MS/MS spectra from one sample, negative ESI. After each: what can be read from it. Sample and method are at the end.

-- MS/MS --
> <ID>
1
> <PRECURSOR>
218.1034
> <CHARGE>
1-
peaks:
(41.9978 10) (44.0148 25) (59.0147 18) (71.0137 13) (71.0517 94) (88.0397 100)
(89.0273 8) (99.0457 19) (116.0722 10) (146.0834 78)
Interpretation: Putatively pantothenic acid (C9H17NO5, [M-H]-): CC(C)(CO)C(O)C(=O)NCCC(=O)O. Class: Organic oxygen compounds / Organooxygen compounds. Retention 265 s.
Peak formulas, by exact mass: 41.9978 CNO- cyanate; 44.0148 CH2NO- (loss of C8H14O4); 59.0147 C2H3O2- acetate or sugar cross-ring ion; 71.0137 C3H3O2- (loss of C6H13NO3); 88.0397 C3H6NO2- (loss of C6H10O3); 99.0457 C5H7O2- (loss of C4H9NO3); 116.0722 C5H10NO2- (loss of C4H6O3)

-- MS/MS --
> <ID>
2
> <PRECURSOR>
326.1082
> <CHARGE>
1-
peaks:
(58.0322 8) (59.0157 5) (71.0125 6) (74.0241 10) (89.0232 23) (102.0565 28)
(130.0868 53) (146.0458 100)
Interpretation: The ion is C11H20NO10-. Another ion of the same compound would help confirm this. Retention 266 s.
Peak formulas, by exact mass: 71.0125 C3H3O2-; 74.0241 C2H4NO2-; 89.0232 C3H5O3-; 102.0565 C4H8NO2-; 130.0868 C6H12NO2- (loss of C5H8O8); 146.0458 C5H8NO4- (loss of C6H12O6)

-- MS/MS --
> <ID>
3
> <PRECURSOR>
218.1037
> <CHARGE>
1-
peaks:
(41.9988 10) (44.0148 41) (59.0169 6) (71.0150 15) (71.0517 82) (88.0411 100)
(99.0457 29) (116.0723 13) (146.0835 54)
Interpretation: pantothenic acid, C9H17NO5, [M-H]-, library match (level 2). SMILES C(CC(=O)O)NC(=O)C(O)C(C)(C)CO Regioisomers cannot be ruled out by MS2. Compound class: Organic oxygen compounds > Organooxygen compounds. Retention 268 s.
Peak formulas, by exact mass: 41.9988 CNO- cyanate; 44.0148 CH2NO- (loss of C8H14O4); 71.0150 C3H3O2- (loss of C6H13NO3); 88.0411 C3H6NO2- (loss of C6H10O3); 99.0457 C5H7O2- (loss of C4H9NO3); 116.0723 C5H10NO2- (loss of C4H6O3)

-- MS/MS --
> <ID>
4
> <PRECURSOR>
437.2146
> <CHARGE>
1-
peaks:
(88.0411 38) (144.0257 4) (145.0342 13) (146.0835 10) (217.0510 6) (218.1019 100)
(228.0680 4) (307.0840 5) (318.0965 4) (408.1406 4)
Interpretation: The ion is C18H33N2O10-. Retention 269 s.
Peak formulas, by exact mass: 88.0411 C3H6NO2-; 217.0510 C12H9O4-; 218.1019 C9H16NO5-

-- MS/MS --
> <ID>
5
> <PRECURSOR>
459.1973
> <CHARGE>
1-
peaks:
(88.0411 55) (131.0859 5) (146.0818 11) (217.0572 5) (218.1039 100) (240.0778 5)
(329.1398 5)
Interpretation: The ion is C18H32N2NaO10-. Another ion of the same compound would help confirm this. Retention 269 s.
Peak formulas, by exact mass: 88.0411 C3H6NO2-; 131.0859 C10H11-; 146.0818 C6H12NO3-; 218.1039 C9H16NO5-

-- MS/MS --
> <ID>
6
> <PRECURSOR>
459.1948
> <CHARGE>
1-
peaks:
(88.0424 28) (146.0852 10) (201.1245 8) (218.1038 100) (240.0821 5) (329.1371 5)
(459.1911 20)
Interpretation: The ion is C18H32N2NaO10-. Another ion of the same compound would help confirm this. Retention 270 s.
Peak formulas, by exact mass: 218.1038 C9H16NO5-; 240.0821 C18H10N-; 459.1911 C18H32N2NaO10- (precursor)

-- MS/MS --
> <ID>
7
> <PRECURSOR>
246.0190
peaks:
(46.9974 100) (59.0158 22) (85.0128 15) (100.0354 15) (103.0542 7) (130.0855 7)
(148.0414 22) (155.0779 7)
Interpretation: No annotation. Retention 274 s.

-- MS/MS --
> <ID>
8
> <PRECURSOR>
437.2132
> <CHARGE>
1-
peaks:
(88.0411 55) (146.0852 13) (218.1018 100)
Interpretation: The ion is C18H33N2O10-. Likely class: Organooxygen compounds. Retention 274 s.
Peak formulas, by exact mass: 88.0411 C3H6NO2-; 218.1018 C9H16NO5-

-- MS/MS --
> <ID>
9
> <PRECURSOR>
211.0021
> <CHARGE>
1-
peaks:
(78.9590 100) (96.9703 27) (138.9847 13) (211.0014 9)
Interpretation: Ion C5H8O7P-, likely [M-H]- of C5H9O7P; structure open. Retention 330 s.
Peak formulas, by exact mass: 78.9590 O3P- (loss of C5H8O4); 96.9703 H2O4P- (loss of C5H6O3); 211.0014 C5H8O7P- (precursor)

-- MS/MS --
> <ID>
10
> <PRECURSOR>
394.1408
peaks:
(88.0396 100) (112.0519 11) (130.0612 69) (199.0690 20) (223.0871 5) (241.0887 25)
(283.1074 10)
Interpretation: Unassigned. Retention 335 s.

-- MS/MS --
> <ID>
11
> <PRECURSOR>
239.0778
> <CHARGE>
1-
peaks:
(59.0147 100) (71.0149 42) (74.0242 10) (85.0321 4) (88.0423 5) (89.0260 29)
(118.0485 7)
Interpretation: Formula C9H12N4O4 ([M-H]-), rings plus double bonds: 6. No structure assigned. Retention 340 s.
Peak formulas, by exact mass: 59.0147 C2H3O2- (loss of C7H8N4O2); 71.0149 C3H3O2- (loss of C6H8N4O2); 74.0242 C2H4NO2- (loss of C7H7N3O2)

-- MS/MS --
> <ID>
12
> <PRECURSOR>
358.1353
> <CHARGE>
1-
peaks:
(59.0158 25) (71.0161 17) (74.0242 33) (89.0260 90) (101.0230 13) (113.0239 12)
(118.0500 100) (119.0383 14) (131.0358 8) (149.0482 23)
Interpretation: The ion is C12H24NO11-. Retention 341 s.
Peak formulas, by exact mass: 74.0242 C2H4NO2-; 101.0230 C4H5O3-; 113.0239 C5H5O3-; 118.0500 C4H8NO3-; 131.0358 C5H7O4-

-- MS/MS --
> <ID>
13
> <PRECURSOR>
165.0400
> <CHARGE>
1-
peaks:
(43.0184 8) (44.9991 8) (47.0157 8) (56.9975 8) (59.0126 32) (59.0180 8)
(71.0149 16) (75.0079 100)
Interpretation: The ion is C5H9O6-. Retention 343 s.
Peak formulas, by exact mass: 43.0184 C2H3O- (loss of C3H6O5); 44.9991 CHO2- (loss of C4H8O4); 56.9975 C2HO2- (loss of C3H8O4); 59.0126 C2H3O2- (loss of C3H6O4); 71.0149 C3H3O2- (loss of C2H6O4); 75.0079 C2H3O3- (loss of C3H6O3)

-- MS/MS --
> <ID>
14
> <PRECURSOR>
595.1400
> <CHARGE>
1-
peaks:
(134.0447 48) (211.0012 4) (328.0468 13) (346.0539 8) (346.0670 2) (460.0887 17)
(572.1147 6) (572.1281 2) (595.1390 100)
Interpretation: The ion is C20H24N10O10P-. Retention 345 s.
Peak formulas, by exact mass: 134.0447 C4H8NO4-; 595.1390 C20H24N10O10P- (precursor)

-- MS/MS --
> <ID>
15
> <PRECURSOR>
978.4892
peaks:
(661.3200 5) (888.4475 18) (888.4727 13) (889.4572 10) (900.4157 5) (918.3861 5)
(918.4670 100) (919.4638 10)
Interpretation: No confident match or formula. Retention 351 s.

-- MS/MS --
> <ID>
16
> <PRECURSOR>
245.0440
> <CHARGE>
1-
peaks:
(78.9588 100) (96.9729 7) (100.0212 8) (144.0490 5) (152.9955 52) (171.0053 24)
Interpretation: The ion is C6H14O8P-. Retention 351 s.
Peak formulas, by exact mass: 78.9588 O3P- (loss of C6H14O5); 152.9955 C3H6O5P- (loss of C3H8O3); 171.0053 C3H8O6P- (loss of C3H6O2)

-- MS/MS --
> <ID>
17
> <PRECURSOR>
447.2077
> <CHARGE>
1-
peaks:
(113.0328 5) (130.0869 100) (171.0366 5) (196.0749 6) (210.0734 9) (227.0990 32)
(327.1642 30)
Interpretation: Ion C18H31N4O9-, likely [M-H]- of C18H32N4O9; structure open. Retention 352 s.
Chance of each structure for C18H32N4O9 [M-H]-: CC(=O)NC1C(NC(=O)CC(N)C(=O)NC(CC(C)C)C(=O)O)OC(CO)C(O)C1O (in silico) 9%; CCC(C)C(NC(=O)C(N)CC(=O)NC1OC(CO)C(O)C(O)C1NC(C)=O)C(=O)O (in silico) 4%; something else 87%
Peak formulas, by exact mass: 130.0869 C6H12NO2-; 196.0749 C13H10NO-; 210.0734 C5H12N3O6-; 227.0990 C5H15N4O6-

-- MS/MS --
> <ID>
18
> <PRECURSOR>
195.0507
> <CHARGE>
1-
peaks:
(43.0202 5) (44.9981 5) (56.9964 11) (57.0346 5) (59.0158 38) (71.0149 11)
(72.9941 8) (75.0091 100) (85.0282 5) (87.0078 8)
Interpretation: Formula C6H12O7, ion [M-H]-. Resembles Gluconic acid (O=C(O)C(O)C(O)C(O)C(O)CO) but not peak for peak; possibly an isomer. Retention 352 s.
Peak formulas, by exact mass: 43.0202 C2H3O- (loss of C4H8O6); 44.9981 CHO2- (loss of C5H10O5); 57.0346 C3H5O- (loss of C3H6O6); 71.0149 C3H3O2- (loss of C3H8O5); 72.9941 C2HO3- (loss of C4H10O4); 75.0091 C2H3O3- (loss of C4H8O4); 85.0282 C4H5O2- (loss of C2H6O5); 87.0078 C3H3O3- (loss of C3H8O4)

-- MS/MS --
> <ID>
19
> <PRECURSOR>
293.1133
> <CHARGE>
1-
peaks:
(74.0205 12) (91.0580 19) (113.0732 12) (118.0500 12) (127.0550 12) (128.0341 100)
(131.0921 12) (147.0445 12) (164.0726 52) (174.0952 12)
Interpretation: The ion is C14H17N2O5-. Likely class: Carboxylic acids and derivatives. Retention 353 s.
Peak formulas, by exact mass: 118.0500 C4H8NO3- (loss of C10H9NO2); 127.0550 C10H7- (loss of C4H10N2O5); 128.0341 C5H6NO3- (loss of C9H11NO2); 147.0445 C9H7O2- (loss of C5H10N2O3)

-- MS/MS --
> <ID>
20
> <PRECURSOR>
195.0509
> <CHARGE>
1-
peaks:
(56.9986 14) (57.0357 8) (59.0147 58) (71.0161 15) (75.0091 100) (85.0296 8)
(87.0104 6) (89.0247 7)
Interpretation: Level 3: C6H12O7 | [M-H]- | Gluconic acid or isomer | C(O)(C(=O)O)C(O)C(O)C(O)CO Stereochemistry is not determined. Retention 357 s.
Peak formulas, by exact mass: 57.0357 C3H5O- (loss of C3H6O6); 59.0147 C2H3O2- (loss of C4H8O5); 75.0091 C2H3O3- (loss of C4H8O4); 85.0296 C4H5O2- (loss of C2H6O5); 89.0247 C3H5O3- (loss of C3H6O4)

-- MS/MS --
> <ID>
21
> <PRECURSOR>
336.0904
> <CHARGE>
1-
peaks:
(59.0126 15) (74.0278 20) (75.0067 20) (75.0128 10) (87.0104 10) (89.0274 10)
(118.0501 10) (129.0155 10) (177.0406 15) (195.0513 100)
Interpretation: The ion is C12H18NO10-. Likely class: Carboxylic acids and derivatives. Another ion of the same compound would help confirm this. Retention 357 s.
Peak formulas, by exact mass: 59.0126 C2H3O2-; 118.0501 C4H8NO3-; 177.0406 C6H9O6- (loss of C6H9NO4); 195.0513 C6H11O7- (loss of C6H7NO3)

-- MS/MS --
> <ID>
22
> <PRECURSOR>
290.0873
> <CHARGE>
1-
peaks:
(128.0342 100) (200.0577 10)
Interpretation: Ion C11H16NO8-, likely [M-H]- of C11H17NO8; structure open. Likely class: Carboxylic acids and derivatives. Retention 359 s.
Chance of each structure for C11H17NO8 [M-H]-: N-Fructosyl pyroglutamate, O=C(O)C1CCC(=O)N1CC1(O)OC(CO)C(O)C1O 30%; O=C(O)C1CCC(=O)N1CC1(O)OCC(O)C(O)C1O 17%; O=C(CN1C(=O)CCC1C(=O)O)C(O)C(O)C(O)CO 5%; something else 48%
Peak formulas, by exact mass: 128.0342 C5H6NO3- (loss of C6H10O5)

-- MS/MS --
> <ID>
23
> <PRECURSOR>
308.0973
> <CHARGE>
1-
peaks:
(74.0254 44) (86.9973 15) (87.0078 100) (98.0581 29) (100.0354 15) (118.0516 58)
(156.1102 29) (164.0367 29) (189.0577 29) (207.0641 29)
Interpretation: Ion C11H18NO9-, likely [M-H]- of C11H19NO9; structure open. Retention 363 s.
Chance of each structure for C11H19NO9 [M-H]-: N-acetylneuraminate, CC(=O)NC1C(O)CC(O)(C(=O)O)OC1C(O)C(O)CO 39%; Aceneuramic acid, CC(=O)NC(C(O)CC(=O)C(=O)O)C(O)C(O)C(O)CO 7%; CC(=O)NC(C(O)C(O)CO)C1OC(O)(C(=O)O)CC1O 3%; something else 51%
Peak formulas, by exact mass: 74.0254 C2H4NO2-; 87.0078 C3H3O3-; 118.0516 C4H8NO3- (loss of C7H10O6)

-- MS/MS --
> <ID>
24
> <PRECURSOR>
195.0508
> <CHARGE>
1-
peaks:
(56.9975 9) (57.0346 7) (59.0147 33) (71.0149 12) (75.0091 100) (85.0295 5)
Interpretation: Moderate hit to Gluconic acid, O=C(O)C(O)C(O)C(O)C(O)CO; C6H12O7 as [M-H]-. The formula is firmer than the structure. (Organic oxygen compounds > Organooxygen compounds). Retention 366 s.
Peak formulas, by exact mass: 57.0346 C3H5O- (loss of C3H6O6); 59.0147 C2H3O2- (loss of C4H8O5); 71.0149 C3H3O2- (loss of C3H8O5); 75.0091 C2H3O3- (loss of C4H8O4); 85.0295 C4H5O2- (loss of C2H6O5)

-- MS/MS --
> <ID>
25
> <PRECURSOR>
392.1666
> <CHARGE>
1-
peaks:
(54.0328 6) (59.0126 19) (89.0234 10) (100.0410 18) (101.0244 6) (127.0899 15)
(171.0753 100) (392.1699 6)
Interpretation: Ion C15H26N3O9-, likely [M-H]- of C15H27N3O9; structure open. Retention 366 s.
Chance of each structure for C15H27N3O9 [M-H]-: CC(=O)NC1C(OC(C)C(N)C(=O)NC(C)C(=O)O)OC(CO)C(O)C1O (in silico) 9%; CC(=O)NC1C(OC(C)C(NC(=O)C(C)N)C(=O)O)OC(CO)C(O)C1O (in silico) 5%; something else 86%
Peak formulas, by exact mass: 89.0234 C3H5O3-; 100.0410 C4H6NO2-; 101.0244 C4H5O3-; 171.0753 C7H11N2O3-; 392.1699 C15H26N3O9- (precursor)

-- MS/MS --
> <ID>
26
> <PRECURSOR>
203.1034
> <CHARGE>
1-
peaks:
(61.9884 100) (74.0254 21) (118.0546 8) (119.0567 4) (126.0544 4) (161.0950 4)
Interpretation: The ion is C8H15N2O4-. Retention 367 s.
Peak formulas, by exact mass: 74.0254 C2H4NO2- (loss of C6H11NO2); 126.0544 C6H8NO2- (loss of C2H7NO2)

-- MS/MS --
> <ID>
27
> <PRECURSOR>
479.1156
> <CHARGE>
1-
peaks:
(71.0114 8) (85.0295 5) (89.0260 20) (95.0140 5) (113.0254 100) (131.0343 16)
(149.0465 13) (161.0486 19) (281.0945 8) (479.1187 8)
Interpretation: The ion is C16H28ClO14-. Likely class: Organooxygen compounds. Another ion of the same compound would help confirm this. Retention 370 s.
Peak formulas, by exact mass: 85.0295 C4H5O2-; 95.0140 C5H3O2-; 113.0254 C5H5O3-; 131.0343 C5H7O4-; 281.0945 C15H18ClO3- (loss of CH10O11); 479.1187 C16H28ClO14- (precursor)

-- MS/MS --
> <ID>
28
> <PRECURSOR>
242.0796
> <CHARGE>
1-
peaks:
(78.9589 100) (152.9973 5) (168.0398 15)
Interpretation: The ion is C7H17NO6P-. Likely class: Organic phosphoric acids and derivatives. Retention 372 s.
Peak formulas, by exact mass: 78.9589 O3P- (loss of C7H17NO3)

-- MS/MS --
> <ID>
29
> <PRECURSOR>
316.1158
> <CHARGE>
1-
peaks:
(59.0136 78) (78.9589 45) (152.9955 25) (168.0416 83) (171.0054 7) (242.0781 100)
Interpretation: C8H20NO6P, seen as [M+CH3COO]-; assigned to Glycero-3-phosphocholine, C[N+](C)(C)CCOP(=O)([O-])OCC(O)CO. Likely class: Glycerophospholipids. Retention 372 s.
Chance of each structure for C8H20NO6P [M+CH3COO]-: Glycero-3-phosphocholine, C[N+](C)(C)CCOP(=O)([O-])OCC(O)CO 99%; something else 1%
Peak formulas, by exact mass: 59.0136 C2H3O2-; 78.9589 O3P- metaphosphate; 152.9955 C3H6O5P- glycerophosphate minus water; 168.0416 C4H11NO4P- (loss of C6H12O4); 171.0054 C3H8O6P- (loss of C7H15NO2); 242.0781 C7H17NO6P- (loss of C3H6O2)

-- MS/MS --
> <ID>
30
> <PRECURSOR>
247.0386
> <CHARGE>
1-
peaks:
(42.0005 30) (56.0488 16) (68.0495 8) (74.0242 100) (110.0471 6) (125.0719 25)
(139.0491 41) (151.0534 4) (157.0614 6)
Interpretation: Ion C8H11N2O5S-, likely [M-H]- of C8H12N2O5S; structure open. Likely class: Carboxylic acids and derivatives. Retention 374 s.
Peak formulas, by exact mass: 56.0488 C3H6N- (loss of C5H5NO5S); 68.0495 C4H6N- (loss of C4H5NO5S); 74.0242 C2H4NO2- (loss of C6H7NO3S); 125.0719 C6H9N2O- (loss of C2H2O4S); 157.0614 C6H9N2O3- (loss of C2H2O2S)

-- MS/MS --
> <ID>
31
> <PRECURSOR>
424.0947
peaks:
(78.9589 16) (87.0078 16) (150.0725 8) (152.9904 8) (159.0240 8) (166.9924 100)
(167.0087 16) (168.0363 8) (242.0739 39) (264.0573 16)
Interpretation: Not annotated. Retention 374 s.

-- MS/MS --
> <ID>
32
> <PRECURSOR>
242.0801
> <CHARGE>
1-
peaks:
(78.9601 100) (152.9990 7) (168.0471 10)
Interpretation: The ion is C7H17NO6P-. Retention 376 s.
Peak formulas, by exact mass: 78.9601 O3P- (loss of C7H17NO3)

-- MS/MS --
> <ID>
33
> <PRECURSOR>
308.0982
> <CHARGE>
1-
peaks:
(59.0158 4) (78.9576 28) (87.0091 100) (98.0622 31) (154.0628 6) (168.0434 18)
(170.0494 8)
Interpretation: Formula C11H19NO9, ion [M-H]-. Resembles N-acetylneuraminate (CC(O)=NC1C(O)CC(O)(C(=O)O)OC1C(O)C(O)CO) but not peak for peak; possibly an isomer. Ambiguous: Aceneuramic acid (CC(=O)NC(C(O)CC(=O)C(=O)O)C(O)C(O)C(O)CO) fits too. Belongs to Organooxygen compounds. Retention 376 s.
Peak formulas, by exact mass: 87.0091 C3H3O3-; 98.0622 C5H8NO-

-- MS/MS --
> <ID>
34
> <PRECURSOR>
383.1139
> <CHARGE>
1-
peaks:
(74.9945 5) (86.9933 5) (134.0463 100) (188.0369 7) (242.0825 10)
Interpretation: [M-H]- of C14H20N6O5S. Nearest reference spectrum S-adenosylhomocysteine, C1(O)C(CSCCC(N)C(=O)O)OC(n2cnc3c(N)ncnc32)C1O; the fit is partial, so an isomer is as likely. Retention 376 s.
Peak formulas, by exact mass: 188.0369 C7H10NO3S- (loss of C7H9N5O2)

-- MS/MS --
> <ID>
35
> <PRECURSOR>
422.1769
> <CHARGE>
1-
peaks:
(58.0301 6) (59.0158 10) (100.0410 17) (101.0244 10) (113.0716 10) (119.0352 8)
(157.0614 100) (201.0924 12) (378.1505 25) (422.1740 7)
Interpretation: Ion C16H28N3O10-, likely [M-H]- of C16H29N3O10; structure open. Likely class: Organooxygen compounds. Retention 379 s.
Chance of each structure for C16H29N3O10 [M-H]-: CC(=O)NC1C(OC(C)C(N)C(=O)NC(C(=O)O)C(C)O)OC(CO)C(O)C1O (in silico) 16%; CC(=O)NC1C(OC(C)C(NC(=O)C(N)C(C)O)C(=O)O)OC(CO)C(O)C1O (in silico) 5%; something else 79%
Peak formulas, by exact mass: 58.0301 C2H4NO-; 100.0410 C4H6NO2-; 101.0244 C4H5O3-; 113.0716 C5H9N2O-; 119.0352 C4H7O4-; 157.0614 C6H9N2O3-; 201.0924 C13H13O2-; 378.1505 C14H24N3O9- (loss of C2H4O); 422.1740 C16H28N3O10- (precursor)

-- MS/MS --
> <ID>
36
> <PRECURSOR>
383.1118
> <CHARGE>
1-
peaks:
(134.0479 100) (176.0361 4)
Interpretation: C14H20N6O5S, seen as [M-H]-. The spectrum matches S-adenosylhomocysteine, Nc1ncnc2c1ncn2C1OC(CSCCC(N)C(=O)O)C(O)C1O (MSI level 2). Regioisomers cannot be ruled out by MS2. Class: 5-deoxyribonucleosides. Retention 380 s.
Peak formulas, by exact mass: 176.0361 C9H6NO3-

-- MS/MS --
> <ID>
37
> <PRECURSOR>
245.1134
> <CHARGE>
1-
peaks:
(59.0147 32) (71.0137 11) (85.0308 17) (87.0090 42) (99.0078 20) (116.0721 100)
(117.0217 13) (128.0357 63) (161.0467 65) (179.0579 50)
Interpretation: The ion is C10H17N2O5-. Likely class: Carboxylic acids and derivatives. Retention 381 s.
Peak formulas, by exact mass: 59.0147 C2H3O2- (loss of C8H14N2O3); 71.0137 C3H3O2- (loss of C7H14N2O3); 87.0090 C3H3O3- (loss of C7H14N2O2); 99.0078 C4H3O3- (loss of C6H14N2O2); 116.0721 C5H10NO2- (loss of C5H7NO3); 128.0357 C5H6NO3- (loss of C5H11NO2)

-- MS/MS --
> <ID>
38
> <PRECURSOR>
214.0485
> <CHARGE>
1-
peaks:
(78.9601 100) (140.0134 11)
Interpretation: The ion is C5H13NO6P-. Likely class: Glycerophospholipids. Retention 387 s.
Peak formulas, by exact mass: 78.9601 O3P- (loss of C5H13NO3)

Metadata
Organism: Homo sapiens
Mass spectrometer: ABI Sciex 6600 TripleTOF
Material: Cultured cells
Genotype: circLARP2 knockout
Strain: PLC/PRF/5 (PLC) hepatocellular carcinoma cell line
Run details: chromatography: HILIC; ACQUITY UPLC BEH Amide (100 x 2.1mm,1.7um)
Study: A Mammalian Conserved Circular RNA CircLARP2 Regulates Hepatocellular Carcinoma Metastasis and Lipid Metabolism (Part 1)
